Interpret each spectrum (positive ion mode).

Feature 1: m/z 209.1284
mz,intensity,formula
209.129,999,C11H17N2O2+ precursor
109.076,839,C6H9N2+
101.060,755,C5H9O2+
110.060,690,C6H8NO+
55.055,389,C4H7+
83.049,195,C5H7O+
59.050,65,C3H7O+
84.081,65,C5H10N+
81.034,58,C5H5O+
114.092,49,C6H12NO+
186.968,32,
186.061,30,
86.097,25,
149.107,25,
128.070,23,
72.081,23,
70.066,23,
191.118,22,
Annotation: Tentative composition C11H17N2O2+. tR 0.3 min.

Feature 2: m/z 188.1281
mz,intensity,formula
188.128,999,C9H18NO3+ precursor
72.081,477,C4H10N+
100.076,407,C5H10NO+
84.081,384,C5H10N+
128.071,307,C6H10NO2+
171.149,273,
170.118,210,C9H16NO2+
142.086,178,C7H12NO2+
129.102,168,
130.086,161,C6H12NO2+
126.091,155,C7H12NO+
70.065,154,C4H8N+
101.060,125,C5H9O2+
88.076,108,C4H10NO+
114.091,101,C6H12NO+
117.102,59,
123.079,53,
55.055,53,C4H7+
Annotation: Ion C9H18NO3+, likely [M+H]+ of C9H17NO3; structure open. tR 0.3 min.

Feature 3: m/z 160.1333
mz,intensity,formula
160.133,999,C8H18NO2+ precursor
101.060,456,C5H9O2+
60.081,285,C3H10N+
55.055,108,C4H7+
83.049,58,C5H7O+
70.065,29,C4H8N+
133.035,27,
128.019,23,
59.050,17,
114.055,15,
113.071,14,
102.063,10,
114.091,8,
110.009,7,
113.964,7,
151.045,6,
72.081,6,
84.081,5,
Annotation: The ion is C8H18NO2+. tR 0.3 min.

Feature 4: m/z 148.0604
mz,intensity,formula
84.045,999,C4H6NO+
102.055,315,C4H8NO2+
130.050,240,C5H8NO3+
84.081,158,
130.086,64,
148.061,54,C5H10NO4+ precursor
56.050,26,C3H6N+
88.039,26,
85.048,23,
85.029,20,C4H5O2+
85.084,15,
60.081,15,
130.017,10,
Annotation: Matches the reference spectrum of glutamic acid. Formula C5H9NO4, ion [M+H]+, structure NC(CCC(=O)O)C(=O)O. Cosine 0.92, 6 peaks. tR 0.3 min.

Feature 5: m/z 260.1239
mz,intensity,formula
260.124,999,C10H18N3O5+ precursor
146.092,284,C5H12N3O2+
242.114,176,C10H16N3O4+
200.103,147,C8H14N3O3+
87.044,62,C4H7O2+
238.023,49,
86.060,47,C4H8NO+
84.081,37,C5H10N+
182.093,32,C8H12N3O2+
128.082,29,C5H10N3O+
199.095,26,
114.055,24,C5H8NO2+
210.028,21,
132.066,20,C5H10NO3+
212.103,19,C9H14N3O3+
198.087,19,C8H12N3O3+
70.066,18,C4H8N+
180.077,17,C8H10N3O2+
Annotation: The ion is C10H18N3O5+. tR 0.3 min.

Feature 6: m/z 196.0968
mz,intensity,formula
96.044,999,C5H6NO+
196.097,885,C10H14NO3+ precursor
101.060,682,C5H9O2+
172.952,453,
55.055,314,C4H7+
154.942,156,
190.963,152,
83.049,144,C5H7O+
70.065,88,C4H8N+
136.112,81,
136.931,63,
59.050,54,C3H7O+
112.087,51,
181.989,35,
178.085,34,
84.960,33,
84.081,32,
95.060,32,
Annotation: The ion is C10H14NO3+. tR 0.3 min.
Ranked candidates for C10H13NO3 [M+H]+: 5-(4-oxo-1-pyridinyl)pentanoic acid, O=C(O)CCCCn1ccc(=O)cc1 0.14 | O=C([O-])CCCC[n+]1cccc(O)c1 (in silico) 0.03 | something else 0.83

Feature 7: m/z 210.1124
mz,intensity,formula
110.060,999,C6H8NO+
101.060,496,C5H9O2+
210.112,469,C11H16NO3+ precursor
55.055,221,C4H7+
109.076,171,
83.049,115,C5H7O+
81.034,62,C5H5O+
59.050,43,C3H7O+
168.065,35,
84.081,35,
187.002,35,
111.063,22,
186.967,18,
102.063,17,
128.071,16,
172.952,15,
160.046,15,
164.070,14,
Annotation: The ion is C11H16NO3+. tR 0.3 min.
Ranked candidates for C11H15NO3 [M+H]+: 5-(4-methyl-2-oxo-1-pyridinyl)pentanoic acid, Cc1ccn(CCCCC(=O)O)c(=O)c1 0.06 | 5-(3-methyl-2-oxo-1-pyridinyl)pentanoic acid, Cc1cccn(CCCCC(=O)O)c1=O 0.04 | something else 0.90

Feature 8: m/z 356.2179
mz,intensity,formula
356.219,999,C17H30N3O5+ precursor
311.197,240,C16H27N2O4+
84.081,117,C5H10N+
338.208,79,C17H28N3O4+
209.129,64,C11H17N2O2+
130.086,40,C6H12NO2+
308.196,40,
227.139,40,C11H19N2O3+
293.185,32,C16H25N2O3+
263.175,30,C15H23N2O2+
320.197,26,C17H26N3O3+
179.118,24,C10H15N2O+
101.060,20,C5H9O2+
70.065,19,C4H8N+
116.071,19,C5H10NO2+
128.071,17,C6H10NO2+
110.071,11,C5H8N3+
312.198,10,
Annotation: Ion C17H30N3O5+, likely [M+H]+ of C17H29N3O5; structure open. tR 0.3 min.
Ranked candidates for C17H29N3O5 [M+H]+: NC(CCCCN=C1CNCC(CC=CCC(=O)O)C1CO)C(=O)O (in silico) 0.15 | something else 0.85

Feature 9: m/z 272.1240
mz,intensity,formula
272.124,999,C11H18N3O5+ precursor
122.071,572,C6H8N3+
254.114,352,C11H16N3O4+
212.103,265,C9H14N3O3+
242.114,235,C10H16N3O4+
84.081,220,C5H10N+
236.103,154,C11H14N3O3+
81.045,138,C4H5N2+
130.086,138,C6H12NO2+
194.093,85,C9H12N3O2+
123.074,75,
224.103,68,C10H14N3O3+
226.120,67,C10H16N3O3+
70.065,65,C4H8N+
164.082,59,C8H10N3O+
178.098,51,C9H12N3O+
166.098,46,C8H12N3O+
87.044,44,C4H7O2+
Annotation: The ion is C11H18N3O5+. tR 0.3 min.

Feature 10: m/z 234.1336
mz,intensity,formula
234.134,999,C10H20NO5+ precursor
138.091,688,C8H12NO+
198.113,377,C10H16NO3+
101.060,229,C5H9O2+
216.123,219,C10H18NO4+
98.060,164,C5H8NO+
84.081,143,C5H10N+
116.071,121,C5H10NO2+
152.107,108,C9H14NO+
55.055,102,C4H7+
174.113,79,C8H16NO3+
180.102,72,C10H14NO2+
156.102,64,C8H14NO2+
130.086,62,C6H12NO2+
70.065,58,C4H8N+
100.076,52,C5H10NO+
81.034,49,C5H5O+
86.097,48,C5H12N+
Annotation: Ion C10H20NO5+, likely [M+H]+ of C10H19NO5; structure open. tR 0.3 min.

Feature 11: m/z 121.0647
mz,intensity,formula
121.065,999,C8H9O+ precursor
93.070,436,C7H9+
103.054,360,C8H7+
91.054,262,C7H7+
95.049,45,C6H7O+
53.039,26,C4H5+
94.073,15,
84.960,14,
104.057,13,
92.058,11,
55.018,10,
74.060,10,
81.034,8,
105.045,8,
77.039,5,
102.022,5,
Annotation: The ion is C8H9O+. tR 0.3 min.

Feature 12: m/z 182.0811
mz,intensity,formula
136.076,999,C8H10NO+
96.044,823,
87.044,445,
182.081,394,C9H12NO3+ precursor
123.044,391,C7H7O2+
165.055,368,C9H9O3+
119.049,222,C8H7O+
147.044,188,C9H7O2+
69.070,122,
154.035,76,
159.013,72,
91.054,66,C7H7+
131.019,58,
84.081,46,
113.964,42,
137.107,40,
70.065,38,
164.070,37,
Annotation: Formula C9H11NO3, ion [M+H]+. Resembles Tyrosine (C(c1ccc(O)cc1)C(N)C(=O)O) but not peak for peak; possibly an isomer. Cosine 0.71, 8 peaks. tR 0.3 min.

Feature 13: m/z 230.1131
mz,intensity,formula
230.115,999,C9H16N3O4+ precursor
100.076,781,C5H10NO+
70.065,144,C4H8N+
184.108,131,C8H14N3O2+
81.034,92,C5H5O+
114.091,81,C6H12NO+
212.105,55,
159.077,54,C6H11N2O3+
114.066,51,C4H8N3O+
115.087,50,C5H11N2O+
84.081,47,C5H10N+
127.032,43,
87.044,42,C4H7O2+
90.055,41,C3H8NO2+
213.160,38,
211.107,37,
98.060,37,C5H8NO+
72.045,32,C3H6NO+
Annotation: The ion is C9H16N3O4+. tR 0.4 min.

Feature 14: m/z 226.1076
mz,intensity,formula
226.107,999,C11H16NO4+ precursor
126.055,780,C6H8NO2+
101.060,640,C5H9O2+
84.081,422,C5H10N+
108.044,355,C6H6NO+
208.095,309,
55.055,258,C4H7+
96.044,180,C5H6NO+
179.118,149,
83.049,131,C5H7O+
209.128,107,
70.065,91,C4H8N+
82.065,85,C5H8N+
182.081,71,C9H12NO3+
125.070,67,
85.065,60,C5H9O+
110.071,57,
180.101,56,
Annotation: Ion C11H16NO4+, likely [M+H]+ of C11H15NO4; structure open. tR 0.4 min.

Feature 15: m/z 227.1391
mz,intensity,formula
227.139,999,C11H19N2O3+ precursor
84.081,780,C5H10N+
126.055,196,C6H8NO2+
101.060,164,C5H9O2+
209.129,127,C11H17N2O2+
179.118,127,C10H15N2O+
55.055,89,C4H7+
108.044,83,C6H6NO+
208.095,74,
70.066,71,C4H8N+
82.065,63,C5H8N+
96.044,50,C5H6NO+
116.071,49,C5H10NO2+
83.049,40,C5H7O+
137.107,36,C8H13N2+
181.134,36,C10H17N2O+
168.113,34,
114.092,29,
Annotation: The ion is C11H19N2O3+. tR 0.4 min.

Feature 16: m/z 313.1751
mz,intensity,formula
313.176,999,C15H25N2O5+ precursor
118.086,134,C5H12NO2+
84.081,107,C5H10N+
213.123,96,C10H17N2O3+
101.060,90,C5H9O2+
55.055,56,C4H7+
70.066,46,C4H8N+
223.145,38,C12H19N2O2+
130.087,35,C6H12NO2+
195.113,31,C10H15N2O2+
83.049,27,C5H7O+
177.102,25,C10H13N2O+
253.154,24,C13H21N2O3+
196.096,24,C10H14NO3+
123.092,20,C7H11N2+
295.164,19,C15H23N2O4+
165.103,11,C9H13N2O+
128.070,11,C6H10NO2+
Annotation: Tentative composition C15H25N2O5+. tR 0.4 min.

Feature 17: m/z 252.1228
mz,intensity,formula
252.123,999,C13H18NO4+ precursor
152.071,599,C8H10NO2+
101.060,417,C5H9O2+
55.055,205,C4H7+
136.062,180,
207.077,169,
161.071,148,
122.071,122,
84.081,114,C5H10N+
121.065,105,C8H9O+
172.039,105,C10H6NO2+
59.061,98,
83.049,88,C5H7O+
153.066,87,
118.065,74,C8H8N+
130.086,73,C6H12NO2+
151.087,69,
175.087,67,
Annotation: The ion is C13H18NO4+. tR 0.4 min.

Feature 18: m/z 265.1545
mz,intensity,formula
265.156,999,C14H21N2O3+ precursor
165.102,300,C9H13N2O+
101.060,240,C5H9O2+
55.055,125,C4H7+
84.081,123,C5H10N+
122.072,109,
235.144,98,C13H19N2O2+
144.048,75,
83.049,73,C5H7O+
70.065,66,C4H8N+
123.055,63,C6H7N2O+
135.092,59,C8H11N2+
165.065,58,C8H9N2O2+
147.092,42,C9H11N2+
166.087,38,C9H12NO2+
148.076,33,C9H10NO+
130.087,30,C6H12NO2+
127.087,20,C6H11N2O+
Annotation: The ion is C14H21N2O3+. Another ion of the same compound would help confirm this. tR 0.4 min.

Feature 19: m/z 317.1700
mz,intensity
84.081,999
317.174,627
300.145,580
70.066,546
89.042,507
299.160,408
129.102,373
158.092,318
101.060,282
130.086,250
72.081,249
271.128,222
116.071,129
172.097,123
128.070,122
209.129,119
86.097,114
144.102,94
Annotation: Unassigned. tR 0.4 min.

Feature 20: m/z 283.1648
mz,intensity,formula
283.165,999,C14H23N2O4+ precursor
70.066,202,C4H8N+
101.060,160,C5H9O2+
84.081,148,C5H10N+
265.128,108,
265.156,106,C14H21N2O3+
182.081,105,C9H12NO3+
55.055,102,C4H7+
165.102,76,C9H13N2O+
183.113,69,C9H15N2O2+
253.155,60,C13H21N2O3+
112.087,55,
83.049,53,C5H7O+
136.076,44,C8H10NO+
122.060,44,C7H8NO+
240.087,39,
72.081,38,C4H10N+
118.087,35,C5H12NO2+
Annotation: Formula C14H22N2O4 ([M+H]+), rings plus double bonds: 5. No structure assigned. tR 0.4 min.

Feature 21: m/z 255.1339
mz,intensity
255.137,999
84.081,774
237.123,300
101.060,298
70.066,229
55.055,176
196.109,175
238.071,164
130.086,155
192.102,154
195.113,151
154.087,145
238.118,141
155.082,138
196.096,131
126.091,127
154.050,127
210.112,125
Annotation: No annotation. tR 0.4 min.

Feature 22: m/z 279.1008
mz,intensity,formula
150.058,999,C5H12NO2S+ from *NC(CCSC)C(=O)O
104.053,770,C4H10NS+
133.032,674,C5H9O2S+ from *C(CCSC)C(=O)O
84.045,440,C4H6NO+
56.050,221,C3H6N+
130.050,187,C5H8NO3+ from *C(=O)CCC(N)C(=O)O
279.099,112,C10H19N2O5S+ precursor
216.069,97,C9H14NO3S+
168.066,84,C8H10NO3+
102.055,73,C4H8NO2+ from *CCC(N)C(=O)O
262.074,69,C10H16NO5S+
84.081,68,
61.011,58,C2H5S+
70.066,50,
122.060,48,C7H8NO+
101.060,33,
153.102,30,
170.064,29,C8H12NOS+
Annotation: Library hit: gamma-Glutamylmethionine; C10H18N2O5S; [M+H]+; CSCCC(NC(=O)CCC(N)C(=O)O)C(=O)O. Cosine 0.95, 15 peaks. tR 0.5 min.

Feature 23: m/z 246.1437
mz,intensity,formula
246.145,999,C10H20N3O4+ precursor
100.076,366,C5H10NO+
101.060,285,C5H9O2+
118.086,225,C5H12NO2+
104.071,133,C4H10NO2+
87.044,115,C4H7O2+
83.049,82,C5H7O+
228.123,69,
86.060,68,C4H8NO+
200.128,64,
72.081,56,C4H10N+
182.117,52,
55.055,48,C4H7+
84.081,45,C5H10N+
70.066,34,C4H8N+
56.050,29,C3H6N+
145.097,28,C6H13N2O2+
84.045,25,C4H6NO+
Annotation: The ion is C10H20N3O4+. tR 0.5 min.

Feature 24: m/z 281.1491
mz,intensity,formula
281.151,999,C14H21N2O4+ precursor
84.081,425,C5H10N+
263.139,195,C14H19N2O3+
101.060,111,C5H9O2+
176.071,108,C10H10NO2+
181.097,71,C9H13N2O2+
55.055,61,C4H7+
163.087,52,C9H11N2O+
85.084,51,
235.108,42,C12H15N2O3+
143.119,34,C7H15N2O+
177.074,28,
72.081,26,C4H10N+
135.092,20,C8H11N2+
70.066,20,C4H8N+
262.155,19,
83.050,13,
132.081,13,
Annotation: Ion C14H21N2O4+, likely [M+H]+ of C14H20N2O4; structure open. tR 0.5 min.
Ranked candidates for C14H20N2O4 [M+H]+: 2-(5-aminopentanoylamino)-3-(4-hydroxyphenyl)propanoic acid, NCCCCC(=O)NC(Cc1ccc(O)cc1)C(=O)O 0.31 | Val-Tyr, CC(C)C(N)C(=O)NC(Cc1ccc(O)cc1)C(=O)O 0.08 | something else 0.61

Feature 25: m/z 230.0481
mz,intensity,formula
184.043,999,C8H10NO2S+
230.048,708,C9H12NO4S+ precursor
126.055,267,C6H8NO2+
115.021,116,C5H7OS+
140.071,81,C7H10NO2+
100.076,68,C5H10NO+
156.048,65,C7H10NOS+
134.035,55,
133.032,55,C5H9O2S+
166.032,54,C8H8NOS+
135.027,53,C8H7S+
202.053,50,C8H12NO3S+
100.021,48,C4H6NS+
84.081,48,C5H10N+
83.013,48,C4H3O2+
58.995,40,C2H3S+
70.065,35,
124.076,35,
Annotation: Ion C9H12NO4S+, likely [M+H]+ of C9H11NO4S; structure open. tR 0.6 min.
Ranked candidates for C9H11NO4S [M+H]+: CC1=C(C)C(=O)N(C(CS)C(=O)O)C1=O (in silico) 0.07 | CC1=C(O)C(=O)C2(C)SCC(C(=O)O)N12 0.05 | something else 0.88

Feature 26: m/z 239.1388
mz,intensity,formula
239.139,999,C12H19N2O3+ precursor
101.060,160,C5H9O2+
84.081,140,C5H10N+
195.112,122,C10H15N2O2+
139.087,103,C7H11N2O+
140.070,98,C7H10NO2+
102.091,98,C5H12NO+
55.055,90,C4H7+
122.060,73,C7H8NO+
130.086,72,C6H12NO2+
120.081,70,C8H10N+
58.065,68,C3H8N+
109.076,66,C6H9N2+
138.091,60,C8H12NO+
83.049,59,C5H7O+
221.128,57,C12H17N2O2+
193.133,55,C11H17N2O+
140.052,54,
Annotation: The ion is C12H19N2O3+. tR 0.6 min.

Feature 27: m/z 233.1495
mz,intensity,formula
74.060,999,C3H8NO+
86.097,311,C5H12N+
132.102,286,C6H14NO2+
187.144,225,C9H19N2O2+
100.075,150,C5H10NO+
156.102,131,C8H14NO2+
84.960,103,
56.050,103,C3H6N+
233.149,92,C10H21N2O4+ precursor
216.124,92,C10H18NO4+
84.081,91,C5H10N+
186.113,47,C9H16NO3+
172.097,42,C8H14NO3+
214.107,42,
174.113,41,C8H16NO3+
112.076,40,C6H10NO+
101.071,38,
84.045,35,
Annotation: The ion is C10H21N2O4+. Likely class: Carboxylic acids and derivatives. tR 0.6 min.

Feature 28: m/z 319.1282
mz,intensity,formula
301.118,999,C16H17N2O4+
211.087,871,C13H11N2O+
319.129,726,C16H19N2O5+ precursor
173.107,143,C11H13N2+
84.081,135,C5H10N+
101.060,121,C5H9O2+
223.087,107,C14H11N2O+
302.121,98,
55.055,53,C4H7+
219.113,50,C12H15N2O2+
83.049,45,C5H7O+
100.076,37,
213.064,28,
70.066,28,
241.097,27,
201.104,26,
111.848,23,
80.944,23,
Annotation: Ion C16H19N2O5+, likely [M+H]+ of C16H18N2O5; structure open. tR 0.6 min.
Ranked candidates for C16H18N2O5 [M+H]+: 1-(9H-pyrido[3,4-b]indol-1-yl)pentane-1,2,3,4,5-pentol, OCC(O)C(O)C(O)C(O)c1nccc2c1[nH]c1ccccc12 (in silico) 0.11 | OCc1cc2c([nH]c3ccccc32)c(C(O)C(O)C(O)CO)n1 0.06 | 1-(1H-perimidin-2-yl)pentane-1,2,3,4,5-pentol, OCC(O)C(O)C(O)C(O)C1=Nc2cccc3cccc(c23)N1 0.04 | something else 0.79

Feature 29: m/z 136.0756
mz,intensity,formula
91.054,999,C7H7+
136.076,712,C8H10NO+ precursor
119.049,535,C8H7O+
81.070,331,C6H9+
76.933,303,
55.935,280,
90.948,144,
117.960,140,
109.065,138,C7H9O+
94.066,131,C6H8N+
72.938,127,
70.942,119,
94.944,112,
79.054,111,C6H7+
108.081,111,C7H10N+
125.961,89,
111.969,71,
105.935,69,
Annotation: The ion is C8H10NO+. tR 0.6 min.

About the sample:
Organism: Rattus norvegicus
Instrument: Q Exactive
Preparation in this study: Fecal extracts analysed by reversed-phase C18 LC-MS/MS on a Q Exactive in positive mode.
Material: feces
Treatment: control diet
Study: ONR Primary - Rat - fecal
Tags: ONR, Stool, metabolomics, sleep, GNPS
Repository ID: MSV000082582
